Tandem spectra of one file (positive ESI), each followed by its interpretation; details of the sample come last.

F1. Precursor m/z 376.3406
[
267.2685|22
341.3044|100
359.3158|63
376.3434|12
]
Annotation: C21H46NO4+; most likely C21H42O4 as [M+NH4]+. No structure assigned. Observed at 222 s.
Fragment ions: 376.3434 = C21H46NO4+ precursor; 359.3158 = C21H43O4+; 341.3044 = C21H41O3+; 267.2685 = C18H35O+

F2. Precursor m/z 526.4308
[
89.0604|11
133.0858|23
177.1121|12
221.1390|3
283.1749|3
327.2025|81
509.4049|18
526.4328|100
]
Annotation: C27H60NO8+; most likely C27H56O8 as [M+NH4]+. No structure assigned. Class: Organooxygen compounds. Observed at 120 s.
Fragment ions: 526.4328 = C27H60NO8+ precursor; 509.4049 = C27H57O8+; 327.2025 = C14H31O8+; 283.1749 = C12H27O7+

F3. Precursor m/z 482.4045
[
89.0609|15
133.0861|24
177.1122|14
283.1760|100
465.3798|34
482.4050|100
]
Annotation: C25H56NO7+; most likely C25H52O7 as [M+NH4]+. No structure assigned. Observed at 126 s.
Structure candidates for C25H52O7 [M+NH4]+, most likely first: 0.22 CCCCCCCCCCCCCOCCOCCOCCOCCOCCOCCO; 0.10 CCCCCCCCCCCC(C)OCCOCCOCCOCCOCCOCCO (in silico); 0.68 none of these
Fragment ions: 482.4050 = C25H56NO7+ precursor; 465.3798 = C25H53O7+; 283.1760 = C12H27O7+

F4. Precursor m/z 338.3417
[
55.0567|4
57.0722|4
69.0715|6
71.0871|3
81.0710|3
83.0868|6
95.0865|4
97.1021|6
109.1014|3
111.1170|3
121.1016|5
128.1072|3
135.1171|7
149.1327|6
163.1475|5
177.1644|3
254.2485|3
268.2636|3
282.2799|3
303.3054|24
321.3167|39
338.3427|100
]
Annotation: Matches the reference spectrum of FA 22:1 amide: C22H43NO, ion [M+H]+. Observed at 271 s.
Fragment ions: 338.3427 = C22H44NO+ precursor; 321.3167 = C22H41O+; 303.3054 = C22H39+; 254.2485 = C16H32NO+; 177.1644 = C13H21+; 163.1475 = C12H19+; 149.1327 = C11H17+; 135.1171 = C10H15+; 128.1072 = C7H14NO+; 121.1016 = C9H13+; 111.1170 = C8H15+; 109.1014 = C8H13+; 97.1021 = C7H13+; 95.0865 = C7H11+; 83.0868 = C6H11+; 81.0710 = C6H9+

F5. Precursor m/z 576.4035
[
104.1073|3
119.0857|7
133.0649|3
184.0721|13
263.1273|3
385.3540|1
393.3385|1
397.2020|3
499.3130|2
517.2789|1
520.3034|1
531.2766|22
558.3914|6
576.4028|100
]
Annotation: Lipid: LPC 22:2 (C30H58NO7P, [M+H]+). The chain is known only by its carbons and double bonds. Observed at 166 s.
Fragment ions: 576.4028 = C30H59NO7P+ precursor; 558.3914 = C30H57NO6P+; 393.3385 = C25H45O3+; 263.1273 = C15H19O4+; 133.0649 = C9H9O+; 119.0857 = C9H11+; 104.1073 = C5H14NO+

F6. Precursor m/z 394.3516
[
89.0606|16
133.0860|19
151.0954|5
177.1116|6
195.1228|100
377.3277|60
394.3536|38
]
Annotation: C21H48NO5+; most likely C21H44O5 as [M+NH4]+. No structure assigned. Class: Organooxygen compounds. Observed at 130 s.
Structure candidates for C21H44O5 [M+NH4]+, most likely first: 0.26 2-[2-[2-(2-tridecoxyethoxy)ethoxy]ethoxy]ethanol, CCCCCCCCCCCCCOCCOCCOCCOCCO; 0.03 2-[2-[2-[2-(11-methyldodecoxy)ethoxy]ethoxy]ethoxy]ethanol, CC(C)CCCCCCCCCCOCCOCCOCCOCCO; 0.71 none of these
Fragment ions: 394.3536 = C21H48NO5+ precursor; 377.3277 = C21H45O5+; 195.1228 = C8H19O5+

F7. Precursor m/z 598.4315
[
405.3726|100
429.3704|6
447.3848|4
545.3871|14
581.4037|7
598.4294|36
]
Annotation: C33H60NO8+; most likely C33H56O8 as [M+NH4]+. No structure assigned. Observed at 235 s.
Structure candidates for C33H56O8 [M+NH4]+, most likely first: 0.21 CCCCCCCCCCCCCCCCCCCCCc1cc(O)cc(OC2OC(C(=O)O)C(O)C(O)C2O)c1 (in silico); 0.79 none of these
Fragment ions: 598.4294 = C33H60NO8+ precursor; 581.4037 = C33H57O8+; 545.3871 = C33H53O6+; 447.3848 = C29H51O3+; 405.3726 = C27H49O2+

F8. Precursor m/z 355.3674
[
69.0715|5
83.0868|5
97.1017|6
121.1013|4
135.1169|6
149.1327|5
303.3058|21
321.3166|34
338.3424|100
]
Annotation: Best ion formula, uncertain: C22H47N2O+. Observed at 271 s.
Fragment ions: 338.3424 = C22H44NO+; 149.1327 = C11H17+; 135.1169 = C10H15+; 121.1013 = C9H13+; 97.1017 = C7H13+; 83.0868 = C6H11+

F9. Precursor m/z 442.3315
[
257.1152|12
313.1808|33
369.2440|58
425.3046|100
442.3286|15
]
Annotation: Composition C28H44NO3+; not identified further. Observed at 309 s.
Fragment ions: 442.3286 = C28H44NO3+ precursor; 425.3046 = C28H41O3+; 369.2440 = C24H33O3+; 313.1808 = C20H25O3+

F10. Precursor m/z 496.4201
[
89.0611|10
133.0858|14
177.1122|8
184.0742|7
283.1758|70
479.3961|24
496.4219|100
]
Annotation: C26H58NO7+; most likely C26H54O7 as [M+NH4]+. No structure assigned. Observed at 154 s.
Structure candidates for C26H54O7 [M+NH4]+, most likely first: 0.30 3,6,9,12,15,18-Hexaoxadotriacontan-1-ol, CCCCCCCCCCCCCCOCCOCCOCCOCCOCCOCCO; 0.07 CCCCCCCCCCCCC(C)OCCOCCOCCOCCOCCOCCO (in silico); 0.63 none of these
Fragment ions: 496.4219 = C26H58NO7+ precursor; 479.3961 = C26H55O7+; 283.1758 = C12H27O7+

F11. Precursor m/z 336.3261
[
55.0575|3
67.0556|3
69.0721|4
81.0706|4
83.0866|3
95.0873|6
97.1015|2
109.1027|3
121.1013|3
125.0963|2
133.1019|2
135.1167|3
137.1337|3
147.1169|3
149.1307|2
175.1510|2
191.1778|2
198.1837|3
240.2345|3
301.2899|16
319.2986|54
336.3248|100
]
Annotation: Composition C22H42NO+; not identified further. Observed at 230 s.
Fragment ions: 336.3248 = C22H42NO+ precursor; 319.2986 = C22H39O+; 301.2899 = C22H37+; 147.1169 = C11H15+; 137.1337 = C10H17+; 135.1167 = C10H15+; 133.1019 = C10H13+; 125.0963 = C8H13O+; 121.1013 = C9H13+; 97.1015 = C7H13+; 83.0866 = C6H11+; 81.0706 = C6H9+

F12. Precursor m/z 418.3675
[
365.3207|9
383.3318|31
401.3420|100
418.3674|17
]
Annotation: Composition C27H48NO2+; not identified further. Class: Steroids and steroid derivatives. Observed at 255 s.
Fragment ions: 418.3674 = C27H48NO2+ precursor; 401.3420 = C27H45O2+; 383.3318 = C27H43O+; 365.3207 = C27H41+

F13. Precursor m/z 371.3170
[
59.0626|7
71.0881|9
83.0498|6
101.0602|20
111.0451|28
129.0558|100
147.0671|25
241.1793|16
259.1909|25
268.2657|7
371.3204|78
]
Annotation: [M+H]+ of Di(2-ethylhexyl) adipate (C22H42O4); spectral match. CCCCC(CC)COC(=O)CCCCC(=O)OCC(CC)CCCC. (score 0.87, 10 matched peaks). Observed at 255 s.
Fragment ions: 371.3204 = C22H43O4+ precursor; 259.1909 = C14H27O4+; 241.1793 = C14H25O3+; 129.0558 = C6H9O3+; 111.0451 = C6H7O2+; 101.0602 = C5H9O2+; 83.0498 = C5H7O+

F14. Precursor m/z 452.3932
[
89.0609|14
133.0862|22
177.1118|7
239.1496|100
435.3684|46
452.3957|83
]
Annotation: C24H54NO6+; most likely C24H50O6 as [M+NH4]+. No structure assigned. Class: Organooxygen compounds. Observed at 153 s.
Structure candidates for C24H50O6 [M+NH4]+, most likely first: 0.43 CCCCCCCCCCCCCCOCCOCCOCCOCCOCCO; 0.05 CCCCCCCCCCCCC(C)OCCOCCOCCOCCOCCO (in silico); 0.52 none of these
Fragment ions: 452.3957 = C24H54NO6+ precursor; 435.3684 = C24H51O6+; 239.1496 = C10H23O6+

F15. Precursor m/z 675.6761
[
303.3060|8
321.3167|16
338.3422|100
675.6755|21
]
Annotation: Composition C44H87N2O2+; not identified further. Observed at 272 s.
Fragment ions: 675.6755 = C44H87N2O2+ precursor; 338.3422 = C22H44NO+; 321.3167 = C22H41O+; 303.3060 = C22H39+

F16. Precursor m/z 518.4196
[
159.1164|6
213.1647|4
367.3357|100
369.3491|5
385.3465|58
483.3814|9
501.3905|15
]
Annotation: C32H56NO4+; most likely C32H52O4 as [M+NH4]+. No structure assigned. Observed at 315 s.
Fragment ions: 483.3814 = C32H51O3+; 385.3465 = C27H45O+; 367.3357 = C27H43+; 213.1647 = C16H21+; 159.1164 = C12H15+

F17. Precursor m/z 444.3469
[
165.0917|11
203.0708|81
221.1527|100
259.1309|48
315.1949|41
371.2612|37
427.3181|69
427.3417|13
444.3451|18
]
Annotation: C28H46NO3+; most likely C28H42O3 as [M+NH4]+. No structure assigned. Observed at 233 s.
Structure candidates for C28H42O3 [M+NH4]+, most likely first: 0.25 CC(C)(C)c1cc(Oc2cc(C(C)(C)C)cc(C(C)(C)C)c2O)c(O)c(C(C)(C)C)c1; 0.21 CC(C)(C)c1cc(Oc2cc(C(C)(C)C)c(O)c(C(C)(C)C)c2)cc(C(C)(C)C)c1O; 0.06 CC(C)(C)c1cc(Oc2cc(C(C)(C)C)c(O)cc2C(C)(C)C)c(C(C)(C)C)cc1O; 0.05 CC(C)(C)c1cc(O)cc(C(C)(C)C)c1Oc1c(C(C)(C)C)cc(O)cc1C(C)(C)C; 0.03 CC(C)(C)c1c(O)ccc(Oc2ccc(O)c(C(C)(C)C)c2C(C)(C)C)c1C(C)(C)C; 0.40 none of these
Fragment ions: 444.3451 = C28H46NO3+ precursor; 371.2612 = C24H35O3+; 315.1949 = C20H27O3+; 221.1527 = C14H21O2+; 203.0708 = C12H11O3+; 165.0917 = C10H13O2+

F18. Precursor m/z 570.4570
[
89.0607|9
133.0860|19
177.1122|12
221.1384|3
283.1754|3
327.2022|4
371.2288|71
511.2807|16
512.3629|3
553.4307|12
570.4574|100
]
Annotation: C29H64NO9+; most likely C29H60O9 as [M+NH4]+. No structure assigned. Observed at 119 s.
Structure candidates for C29H60O9 [M+NH4]+, most likely first: 0.23 CCCCCCCCCCCC(C)OCCOCCOCCOCCOCCOCCOCCOCCO; 0.06 CCCCCCCCCCCCCOCCOCCOCCOCCOCCOCCOCCOCCO; 0.03 CCCCCCC(CCCCCC)OCCOCCOCCOCCOCCOCCOCCOCCO (in silico); 0.68 none of these
Fragment ions: 570.4574 = C29H64NO9+ precursor; 553.4307 = C29H61O9+; 371.2288 = C16H35O9+; 327.2022 = C14H31O8+; 283.1754 = C12H27O7+; 221.1384 = C10H21O5+; 177.1122 = C8H17O4+; 133.0860 = C6H13O3+; 89.0607 = C4H9O2+

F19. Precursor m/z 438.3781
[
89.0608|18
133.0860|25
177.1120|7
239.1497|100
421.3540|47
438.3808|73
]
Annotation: C23H52NO6+; most likely C23H48O6 as [M+NH4]+. No structure assigned. Class: Organooxygen compounds. Observed at 131 s.
Structure candidates for C23H48O6 [M+NH4]+, most likely first: 0.20 2-[2-[2-[2-(2-tridecoxyethoxy)ethoxy]ethoxy]ethoxy]ethanol, CCCCCCCCCCCCCOCCOCCOCCOCCOCCO; 0.08 CCCCCCCCCCCC(C)OCCOCCOCCOCCOCCO (in silico); 0.03 CC(C)CC(C)CCCC(C)CCOCCOCCOCCOCCOCCO; 0.69 none of these
Fragment ions: 438.3808 = C23H52NO6+ precursor; 421.3540 = C23H49O6+; 239.1497 = C10H23O6+

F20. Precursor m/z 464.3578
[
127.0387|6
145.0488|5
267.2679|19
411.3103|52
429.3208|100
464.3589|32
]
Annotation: C24H50NO7+; most likely C24H46O7 as [M+NH4]+. No structure assigned. Observed at 182 s.
Structure candidates for C24H46O7 [M+NH4]+, most likely first: 0.21 CCCCCCCCCCCCCCCCCC(=O)OCC1OC(O)C(O)C(O)C1O; 0.05 CCCCCCCCCCCCCCCCCC(=O)OC1C(O)OC(CO)C(O)C1O; 0.04 CCCCCCCCCCCCCCCCCC(=O)OC1C(O)C(O)OC(CO)C1O; 0.04 CCCCCCCCCCCCCCCCCC(=O)OC1C(O)C(O)C(O)C(O)C1O; 0.03 CCCCCCCCCCCCCCCCCC(=O)OCC(O)C(O)C(O)C(O)C=O; 0.63 none of these
Fragment ions: 464.3589 = C24H50NO7+ precursor; 429.3208 = C24H45O6+; 411.3103 = C24H43O5+; 267.2679 = C18H35O+; 145.0488 = C6H9O4+; 127.0387 = C6H7O3+

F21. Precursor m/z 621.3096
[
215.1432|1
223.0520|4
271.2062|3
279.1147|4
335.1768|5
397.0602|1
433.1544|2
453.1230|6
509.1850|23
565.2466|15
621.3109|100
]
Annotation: C33H51O7P2+; most likely C33H50O7P2 as [M+H]+. No structure assigned. Class: Benzene and substituted derivatives. Observed at 279 s.
Structure candidates for C33H50O7P2 [M+H]+, most likely first: 0.30 CC(C)(C)c1ccc(OP2OCC3(CO2)COP(=O)(Oc2ccc(C(C)(C)C)cc2C(C)(C)C)OC3)c(C(C)(C)C)c1; 0.04 CC(C)(C)c1ccc(OP2(=O)OCC3(CO2)COP(=O)(c2ccc(C(C)(C)C)cc2C(C)(C)C)OC3)c(C(C)(C)C)c1 (in silico); 0.66 none of these
Fragment ions: 621.3109 = C33H51O7P2+ precursor; 565.2466 = C29H43O7P2+; 509.1850 = C25H35O7P2+; 453.1230 = C21H27O7P2+; 433.1544 = C19H31O7P2+; 397.0602 = C17H19O7P2+; 271.2062 = C19H27O+; 223.0520 = C11H12O3P+; 215.1432 = C15H19O+

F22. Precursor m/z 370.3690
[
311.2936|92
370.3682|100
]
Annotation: Composition C23H48NO2+; not identified further. Observed at 194 s.
Fragment ions: 370.3682 = C23H48NO2+ precursor; 311.2936 = C20H39O2+

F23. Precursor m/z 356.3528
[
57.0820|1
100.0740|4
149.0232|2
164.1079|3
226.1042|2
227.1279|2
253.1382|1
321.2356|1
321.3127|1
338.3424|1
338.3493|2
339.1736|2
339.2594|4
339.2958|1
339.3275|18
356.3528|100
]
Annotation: Composition C22H46NO2+; not identified further. Observed at 209 s.
Fragment ions: 356.3528 = C22H46NO2+ precursor; 339.3275 = C22H43O2+; 338.3424 = C22H44NO+

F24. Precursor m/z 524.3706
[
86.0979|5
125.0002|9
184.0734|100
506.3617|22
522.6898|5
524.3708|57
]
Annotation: [M+H]+ of LPC 18:0, C26H54NO7P; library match, given at the level the spectrum supports. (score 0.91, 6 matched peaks). Observed at 131 s.
Fragment ions: 524.3708 = C26H55NO7P+ precursor; 506.3617 = C26H53NO6P+; 184.0734 = C5H15NO4P+; 125.0002 = C2H6O4P+

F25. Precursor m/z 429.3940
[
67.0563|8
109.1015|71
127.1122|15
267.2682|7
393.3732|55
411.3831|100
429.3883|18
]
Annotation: C26H53O4+; most likely C26H52O4 as [M+H]+. No structure assigned. Observed at 277 s.
Fragment ions: 411.3831 = C26H51O3+; 393.3732 = C26H49O2+; 267.2682 = C18H35O+; 127.1122 = C8H15O+; 109.1015 = C8H13+

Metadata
Sample origin: Rattus norvegicus
Run details: method: reversed phase LC-QTOF; feeding state: Fast; material: plasma; treatment: ad libitum feeding; genotype: high capacity runner; time: 52 weeks of diet
Data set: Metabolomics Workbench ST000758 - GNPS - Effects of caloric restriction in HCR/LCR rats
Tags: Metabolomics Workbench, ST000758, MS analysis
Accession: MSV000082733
